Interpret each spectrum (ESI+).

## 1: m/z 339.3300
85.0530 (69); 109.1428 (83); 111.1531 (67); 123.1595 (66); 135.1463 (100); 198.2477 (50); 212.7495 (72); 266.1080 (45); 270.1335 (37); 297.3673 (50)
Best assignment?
Unknown. RT = 43.7 min

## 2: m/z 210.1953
96.0808 (5) (C6H10N+); 98.0964 (21) (C6H12N+); 113.1072 (15) (C6H13N2+); 138.1274 (47) (C9H16N+); 150.0906 (2); 150.1280 (2); 153.1382 (100) (C9H17N2+); 164.1065 (2); 193.1688 (8) (C12H21N2+); 210.1955 (19) (C12H24N3+ (precursor))
Annotation?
Likely formula C12H23N3 ([M+H]+, ion C12H24N3+). RT = 43.9 min

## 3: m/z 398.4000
146.0809 (21); 270.3164 (2); 338.3766 (3); 339.3462 (2); 340.3471 (2); 356.3519 (28) (C22H46NO2+); 368.3886 (6) (C24H50NO+); 379.3762 (8); 380.3880 (100) (C25H50NO+); 398.3986 (31) (C25H52NO2+ (precursor))
What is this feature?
Tentative composition C25H52NO2+. RT = 44.0 min

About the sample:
Organism: Homo sapiens
Instrument: LTQ Orbitrap Velos
Time: 12 h
Method: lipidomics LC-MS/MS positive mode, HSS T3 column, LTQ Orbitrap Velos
Treatment: mock infection
Material: primary human airway epithelial cells
Data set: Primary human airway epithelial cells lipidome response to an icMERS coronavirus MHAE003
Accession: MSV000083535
